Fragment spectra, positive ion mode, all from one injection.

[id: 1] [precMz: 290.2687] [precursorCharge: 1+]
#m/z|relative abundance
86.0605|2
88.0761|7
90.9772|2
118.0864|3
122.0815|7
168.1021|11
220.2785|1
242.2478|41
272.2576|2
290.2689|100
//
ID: Likely formula C16H35NO3 ([M+H]+, ion C16H36NO3+). Class: Organonitrogen compounds. tR 537 s.
Assigned peaks: 88.0761 = C4H10NO+; 118.0864 = C5H12NO2+; 122.0815 = C4H12NO3+; 242.2478 = C15H32NO+; 290.2689 = C16H36NO3+ precursor
Possible structures for C16H35NO3 [M+H]+ (probability): N,N-bis(2-hydroxyethyl)dodecan-1-amine oxide, CCCCCCCCCCCC[N+]([O-])(CCO)CCO 0.46; none of these 0.54

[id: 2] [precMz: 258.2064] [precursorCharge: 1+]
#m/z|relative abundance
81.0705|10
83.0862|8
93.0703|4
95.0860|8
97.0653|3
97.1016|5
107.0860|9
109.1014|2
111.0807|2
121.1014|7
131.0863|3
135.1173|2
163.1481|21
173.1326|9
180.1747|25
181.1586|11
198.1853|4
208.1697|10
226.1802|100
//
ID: Likely formula C14H27NO3 ([M+H]+, ion C14H28NO3+). Class: Fatty Acyls. tR 545 s.
Assigned peaks: 81.0705 = C6H9+; 83.0862 = C6H11+; 95.0860 = C7H11+; 97.1016 = C7H13+; 107.0860 = C8H11+; 121.1014 = C9H13+; 163.1481 = C12H19+; 173.1326 = C13H17+; 180.1747 = C12H22N+; 181.1586 = C12H21O+; 208.1697 = C13H22NO+; 226.1802 = C13H24NO2+
Possible structures for C14H27NO3 [M+H]+ (probability): COC(=O)CCCCCCCCCCCC(N)=O (in silico) 0.09; 14-amino-14-oxotetradecanoic acid, NC(=O)CCCCCCCCCCCCC(=O)O (in silico) 0.03; none of these 0.88

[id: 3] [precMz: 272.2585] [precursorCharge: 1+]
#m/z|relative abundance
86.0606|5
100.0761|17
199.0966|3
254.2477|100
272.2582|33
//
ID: Likely formula C16H33NO2 ([M+H]+, ion C16H34NO2+). tR 547 s.
Assigned peaks: 86.0606 = C4H8NO+; 100.0761 = C5H10NO+; 254.2477 = C16H32NO+; 272.2582 = C16H34NO2+ precursor
Possible structures for C16H33NO2 [M+H]+ (probability): CCCCCCCCCCCCN1CCOC(O)C1 (in silico) 0.11; none of these 0.89

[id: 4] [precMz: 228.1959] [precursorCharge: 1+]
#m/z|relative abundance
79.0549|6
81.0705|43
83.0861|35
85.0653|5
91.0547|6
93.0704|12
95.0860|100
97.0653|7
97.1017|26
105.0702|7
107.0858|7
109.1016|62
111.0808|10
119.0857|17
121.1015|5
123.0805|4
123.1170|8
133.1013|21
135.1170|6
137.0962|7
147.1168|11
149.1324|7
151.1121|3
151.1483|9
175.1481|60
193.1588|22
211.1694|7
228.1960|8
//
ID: The ion is C13H26NO2+. Class: Fatty Acyls. tR 559 s.
Assigned peaks: 79.0549 = C6H7+; 81.0705 = C6H9+; 83.0861 = C6H11+; 85.0653 = C5H9O+; 91.0547 = C7H7+; 93.0704 = C7H9+; 95.0860 = C7H11+; 97.0653 = C6H9O+; 97.1017 = C7H13+; 105.0702 = C8H9+; 107.0858 = C8H11+; 109.1016 = C8H13+; 111.0808 = C7H11O+; 119.0857 = C9H11+; 121.1015 = C9H13+; 123.0805 = C8H11O+; 123.1170 = C9H15+; 133.1013 = C10H13+; 135.1170 = C10H15+; 147.1168 = C11H15+; 149.1324 = C11H17+; 151.1483 = C11H19+; 175.1481 = C13H19+; 193.1588 = C13H21O+; 211.1694 = C13H23O2+; 228.1960 = C13H26NO2+ precursor

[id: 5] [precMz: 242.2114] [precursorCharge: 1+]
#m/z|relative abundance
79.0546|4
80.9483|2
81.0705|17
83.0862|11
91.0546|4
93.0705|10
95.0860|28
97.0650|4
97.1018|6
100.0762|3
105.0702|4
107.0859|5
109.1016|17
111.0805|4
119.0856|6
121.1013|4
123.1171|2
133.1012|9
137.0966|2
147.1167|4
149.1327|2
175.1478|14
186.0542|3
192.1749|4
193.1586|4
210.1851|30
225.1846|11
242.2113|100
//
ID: The ion is C14H28NO2+. tR 559 s.
Assigned peaks: 79.0546 = C6H7+; 81.0705 = C6H9+; 83.0862 = C6H11+; 91.0546 = C7H7+; 93.0705 = C7H9+; 95.0860 = C7H11+; 97.0650 = C6H9O+; 97.1018 = C7H13+; 100.0762 = C5H10NO+; 105.0702 = C8H9+; 107.0859 = C8H11+; 109.1016 = C8H13+; 111.0805 = C7H11O+; 119.0856 = C9H11+; 121.1013 = C9H13+; 123.1171 = C9H15+; 133.1012 = C10H13+; 147.1167 = C11H15+; 149.1327 = C11H17+; 175.1478 = C13H19+; 192.1749 = C13H22N+; 193.1586 = C13H21O+; 210.1851 = C13H24NO+; 225.1846 = C14H25O2+; 242.2113 = C14H28NO2+ precursor

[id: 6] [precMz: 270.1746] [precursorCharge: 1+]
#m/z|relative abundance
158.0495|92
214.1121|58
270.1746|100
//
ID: Likely formula C12H23N5S ([M+H]+, ion C12H24N5S+). Class: Triazines. tR 561 s.
Assigned peaks: 214.1121 = C8H16N5S+; 270.1746 = C12H24N5S+ precursor
Possible structures for C12H23N5S [M+H]+ (probability): CSc1nc(NC(C)(C)C)nc(NC(C)(C)C)n1 0.48; none of these 0.52

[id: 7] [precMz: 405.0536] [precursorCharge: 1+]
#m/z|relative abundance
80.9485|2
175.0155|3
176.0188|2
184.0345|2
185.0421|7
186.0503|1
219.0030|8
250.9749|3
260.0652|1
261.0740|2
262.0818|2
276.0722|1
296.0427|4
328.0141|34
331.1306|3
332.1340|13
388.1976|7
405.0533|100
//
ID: Likely formula C24H18ClS2 ([M]+, ion C24H18ClS2+). Class: Thioethers. tR 572 s.
Assigned peaks: 185.0421 = C12H9S+; 219.0030 = C12H8ClS+; 250.9749 = C12H8ClS2+; 261.0740 = C18H13S+; 296.0427 = C18H13ClS+•; 328.0141 = C18H13ClS2+•; 405.0533 = C24H18ClS2+ precursor
Possible structures for C24H18ClS2 [M]+ (probability): Clc1cc([S+](c2ccccc2)c2ccccc2)ccc1Sc1ccccc1 (in silico) 0.05; Clc1ccc(Sc2ccc([S+](c3ccccc3)c3ccccc3)cc2)cc1 (in silico) 0.04; Clc1cc(Sc2ccccc2)ccc1[S+](c1ccccc1)c1ccccc1 (in silico) 0.03; none of these 0.88

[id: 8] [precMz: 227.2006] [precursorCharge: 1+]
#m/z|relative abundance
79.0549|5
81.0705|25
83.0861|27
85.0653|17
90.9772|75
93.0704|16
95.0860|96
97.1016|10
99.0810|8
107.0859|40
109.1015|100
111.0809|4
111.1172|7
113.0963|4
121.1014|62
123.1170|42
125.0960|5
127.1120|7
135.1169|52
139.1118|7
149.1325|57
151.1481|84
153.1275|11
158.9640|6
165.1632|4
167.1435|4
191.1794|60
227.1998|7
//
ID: The ion is C14H27O2+. tR 580 s.
Assigned peaks: 79.0549 = C6H7+; 81.0705 = C6H9+; 83.0861 = C6H11+; 85.0653 = C5H9O+; 93.0704 = C7H9+; 95.0860 = C7H11+; 97.1016 = C7H13+; 99.0810 = C6H11O+; 107.0859 = C8H11+; 109.1015 = C8H13+; 111.1172 = C8H15+; 121.1014 = C9H13+; 123.1170 = C9H15+; 125.0960 = C8H13O+; 127.1120 = C8H15O+; 139.1118 = C9H15O+; 149.1325 = C11H17+; 151.1481 = C11H19+; 153.1275 = C10H17O+; 191.1794 = C14H23+; 227.1998 = C14H27O2+ precursor

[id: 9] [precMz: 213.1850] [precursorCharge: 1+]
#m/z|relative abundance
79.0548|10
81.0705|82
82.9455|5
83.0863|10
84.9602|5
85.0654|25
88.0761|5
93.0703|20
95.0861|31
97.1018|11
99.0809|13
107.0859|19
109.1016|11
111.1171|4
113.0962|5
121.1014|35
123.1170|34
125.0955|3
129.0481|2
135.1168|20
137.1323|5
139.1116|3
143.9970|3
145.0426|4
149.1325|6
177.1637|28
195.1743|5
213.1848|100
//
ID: Likely formula C13H24O2 ([M+H]+, ion C13H25O2+). tR 581 s.
Assigned peaks: 79.0548 = C6H7+; 81.0705 = C6H9+; 83.0863 = C6H11+; 85.0654 = C5H9O+; 93.0703 = C7H9+; 95.0861 = C7H11+; 97.1018 = C7H13+; 99.0809 = C6H11O+; 107.0859 = C8H11+; 109.1016 = C8H13+; 111.1171 = C8H15+; 113.0962 = C7H13O+; 123.1170 = C9H15+; 125.0955 = C8H13O+; 135.1168 = C10H15+; 137.1323 = C10H17+; 149.1325 = C11H17+; 177.1637 = C13H21+; 195.1743 = C13H23O+; 213.1848 = C13H25O2+ precursor

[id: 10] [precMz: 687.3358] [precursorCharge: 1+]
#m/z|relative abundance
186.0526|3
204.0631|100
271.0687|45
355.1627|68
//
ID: The ion is C36H48N4NaO8+. Class: Benzene and substituted derivatives. tR 585 s.
Assigned peaks: 204.0631 = C9H11NNaO3+

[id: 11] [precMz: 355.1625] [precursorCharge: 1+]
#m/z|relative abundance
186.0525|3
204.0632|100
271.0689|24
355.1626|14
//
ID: C18H24N2O4, seen as [M+Na]+; assigned to Isoxaben, CCC(C)(CC)c1cc(NC(=O)c2c(OC)cccc2OC)on1. Class: Benzene and substituted derivatives. tR 590 s.
Assigned peaks: 204.0632 = C9H11NNaO3+; 271.0689 = C12H12N2NaO4+; 355.1626 = C18H24N2NaO4+ precursor
Possible structures for C18H24N2O4 [M+Na]+ (probability): Isoxaben, CCC(C)(CC)c1cc(NC(=O)c2c(OC)cccc2OC)on1 0.93; none of these 0.07

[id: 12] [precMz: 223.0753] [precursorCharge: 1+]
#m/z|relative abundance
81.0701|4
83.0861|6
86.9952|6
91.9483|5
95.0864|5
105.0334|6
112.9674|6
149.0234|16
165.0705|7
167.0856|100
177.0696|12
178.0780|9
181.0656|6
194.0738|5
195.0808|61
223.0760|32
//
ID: The ion is C15H11O2+. tR 612 s.
Assigned peaks: 105.0334 = C7H5O+; 165.0705 = C13H9+; 167.0856 = C13H11+; 177.0696 = C14H9+; 181.0656 = C13H9O+; 195.0808 = C14H11O+; 223.0760 = C15H11O2+ precursor

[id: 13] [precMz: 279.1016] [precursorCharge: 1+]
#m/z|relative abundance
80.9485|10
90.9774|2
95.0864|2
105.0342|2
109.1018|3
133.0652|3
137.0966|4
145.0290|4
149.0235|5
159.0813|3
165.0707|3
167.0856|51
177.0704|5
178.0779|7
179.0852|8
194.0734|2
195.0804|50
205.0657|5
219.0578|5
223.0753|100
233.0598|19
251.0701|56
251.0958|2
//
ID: The ion is C18H15O3+. tR 613 s.
Assigned peaks: 149.0235 = C8H5O3+; 167.0856 = C13H11+; 177.0704 = C14H9+; 179.0852 = C14H11+; 195.0804 = C14H11O+; 205.0657 = C15H9O+; 223.0753 = C15H11O2+; 233.0598 = C16H9O2+; 251.0701 = C16H11O3+

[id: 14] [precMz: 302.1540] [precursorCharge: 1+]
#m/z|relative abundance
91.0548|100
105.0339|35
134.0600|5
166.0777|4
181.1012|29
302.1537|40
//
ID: The ion is C21H20NO+. Class: Benzene and substituted derivatives. tR 615 s.
Assigned peaks: 91.0548 = C7H7+; 105.0339 = C7H5O+; 134.0600 = C8H8NO+; 181.1012 = C14H13+; 302.1537 = C21H20NO+ precursor

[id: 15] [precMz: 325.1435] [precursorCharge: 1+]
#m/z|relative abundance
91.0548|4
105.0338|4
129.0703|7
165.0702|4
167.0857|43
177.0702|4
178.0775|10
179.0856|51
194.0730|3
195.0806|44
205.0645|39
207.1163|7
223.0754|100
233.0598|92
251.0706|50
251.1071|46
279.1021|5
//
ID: Likely formula C20H20O4 ([M+H]+, ion C20H21O4+). tR 616 s.
Assigned peaks: 129.0703 = C10H9+; 165.0702 = C13H9+; 167.0857 = C13H11+; 179.0856 = C14H11+; 195.0806 = C14H11O+; 205.0645 = C15H9O+; 223.0754 = C15H11O2+; 251.0706 = C16H11O3+; 251.1071 = C17H15O2+; 279.1021 = C18H15O3+
Possible structures for C20H20O4 [M+H]+ (probability): diethyl (E)-2,3-diphenylbut-2-enedioate, CCOC(=O)C(=C(C(=O)OCC)c1ccccc1)c1ccccc1 0.34; none of these 0.66

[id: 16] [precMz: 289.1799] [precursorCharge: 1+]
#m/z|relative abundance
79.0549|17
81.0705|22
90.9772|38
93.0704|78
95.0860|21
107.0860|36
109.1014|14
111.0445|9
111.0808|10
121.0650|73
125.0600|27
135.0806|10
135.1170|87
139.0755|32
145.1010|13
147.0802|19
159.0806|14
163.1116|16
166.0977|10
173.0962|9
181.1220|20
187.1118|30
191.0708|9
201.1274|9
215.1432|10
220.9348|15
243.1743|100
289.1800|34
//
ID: The ion is C18H25O3+. tR 620 s.
Assigned peaks: 79.0549 = C6H7+; 81.0705 = C6H9+; 93.0704 = C7H9+; 95.0860 = C7H11+; 107.0860 = C8H11+; 109.1014 = C8H13+; 111.0445 = C6H7O2+; 111.0808 = C7H11O+; 121.0650 = C8H9O+; 125.0600 = C7H9O2+; 135.0806 = C9H11O+; 135.1170 = C10H15+; 139.0755 = C8H11O2+; 145.1010 = C11H13+; 147.0802 = C10H11O+; 159.0806 = C11H11O+; 163.1116 = C11H15O+; 173.0962 = C12H13O+; 181.1220 = C11H17O2+; 187.1118 = C13H15O+; 191.0708 = C11H11O3+; 201.1274 = C14H17O+; 215.1432 = C15H19O+; 243.1743 = C17H23O+; 289.1800 = C18H25O3+ precursor

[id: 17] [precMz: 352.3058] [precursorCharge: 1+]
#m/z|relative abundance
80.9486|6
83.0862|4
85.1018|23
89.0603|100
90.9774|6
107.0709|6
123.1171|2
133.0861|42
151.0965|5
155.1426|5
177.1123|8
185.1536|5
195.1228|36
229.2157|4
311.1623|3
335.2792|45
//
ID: Likely formula C18H38O5 ([M+NH4]+, ion C18H42NO5+). Class: Organooxygen compounds. tR 620 s.
Assigned peaks: 83.0862 = C6H11+; 85.1018 = C6H13+; 107.0709 = C4H11O3+; 151.0965 = C6H15O4+; 155.1426 = C10H19O+; 185.1536 = C11H21O2+; 195.1228 = C8H19O5+; 335.2792 = C18H39O5+
Possible structures for C18H38O5 [M+NH4]+ (probability): 2-[2-[2-(2-decoxyethoxy)ethoxy]ethoxy]ethanol, CCCCCCCCCCOCCOCCOCCOCCO 0.37; 2-[2-[2-[2-(8-methylnonoxy)ethoxy]ethoxy]ethoxy]ethanol, CC(C)CCCCCCCOCCOCCOCCOCCO 0.05; none of these 0.58

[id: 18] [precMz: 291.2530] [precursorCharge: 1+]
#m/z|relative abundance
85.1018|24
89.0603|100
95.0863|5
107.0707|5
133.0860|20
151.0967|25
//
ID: The ion is C16H35O4+. Class: Organooxygen compounds. tR 620 s.
Assigned peaks: 85.1018 = C6H13+; 95.0863 = C7H11+; 107.0707 = C4H11O3+; 151.0967 = C6H15O4+

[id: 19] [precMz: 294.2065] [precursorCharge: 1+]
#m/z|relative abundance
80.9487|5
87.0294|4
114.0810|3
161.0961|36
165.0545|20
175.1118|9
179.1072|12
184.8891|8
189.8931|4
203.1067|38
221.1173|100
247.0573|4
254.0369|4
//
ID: The ion is C17H28NO3+. tR 622 s.
Assigned peaks: 161.0961 = C11H13O+; 165.0545 = C9H9O3+; 175.1118 = C12H15O+; 179.1072 = C11H15O2+; 221.1173 = C13H17O3+

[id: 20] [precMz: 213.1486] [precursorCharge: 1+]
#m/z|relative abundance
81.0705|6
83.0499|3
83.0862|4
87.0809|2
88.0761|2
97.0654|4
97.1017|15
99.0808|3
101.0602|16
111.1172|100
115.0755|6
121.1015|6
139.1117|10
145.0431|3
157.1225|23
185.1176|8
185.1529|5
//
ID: The ion is C12H21O3+. tR 623 s.
Assigned peaks: 81.0705 = C6H9+; 83.0862 = C6H11+; 97.1017 = C7H13+; 101.0602 = C5H9O2+; 111.1172 = C8H15+; 115.0755 = C6H11O2+; 121.1015 = C9H13+; 139.1117 = C9H15O+; 157.1225 = C9H17O2+; 185.1176 = C10H17O3+

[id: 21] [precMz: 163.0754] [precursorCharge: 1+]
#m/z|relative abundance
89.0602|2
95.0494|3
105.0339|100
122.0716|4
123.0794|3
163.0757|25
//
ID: The ion is C10H11O2+. tR 625 s.
Assigned peaks: 105.0339 = C7H5O+; 163.0757 = C10H11O2+ precursor
Possible structures for C10H10O2 [M+H]+ (probability): Benzoylacetone, CC(=O)CC(=O)c1ccccc1 0.48; Allyl benzoate, C=CCOC(=O)c1ccccc1 0.10; none of these 0.42

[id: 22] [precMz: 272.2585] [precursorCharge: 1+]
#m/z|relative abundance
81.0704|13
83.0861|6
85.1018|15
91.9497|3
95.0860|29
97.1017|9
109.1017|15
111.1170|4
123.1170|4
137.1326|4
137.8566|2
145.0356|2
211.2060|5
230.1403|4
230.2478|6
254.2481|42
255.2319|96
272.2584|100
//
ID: Level 3: C16H33NO2 | [M+H]+ | Myristoyl Ethanolamide or isomer | C(CC)CCCCCCCCCCC(=O)NCCO In shorthand, NAE 14:0. Chain isomers are possible. Compound class: Organonitrogen compounds. tR 626 s.
Assigned peaks: 81.0704 = C6H9+; 83.0861 = C6H11+; 85.1018 = C6H13+; 95.0860 = C7H11+; 97.1017 = C7H13+; 109.1017 = C8H13+; 111.1170 = C8H15+; 123.1170 = C9H15+; 211.2060 = C14H27O+; 254.2481 = C16H32NO+; 255.2319 = C16H31O2+; 272.2584 = C16H34NO2+ precursor

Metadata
Mass spectrometer: Q Exactive
Preparation in this study: Xenobiotic standards mixture at 100 ng/mL analysed by LC-MS/MS on a Q Exactive.
Study design: LC-MS/MS analysis of a mixture of xenobiotic authentic standards at 100 ng/mL, used as a test set for GNPS and SIRIUS annotation. No biological comparison is designed.
Sample: method: Q Exactive LC-MS/MS; run type: standard; dose: 100 ng/mL
Data set: SIRIUS-Test-Set-Xenbiotic Standards
Repository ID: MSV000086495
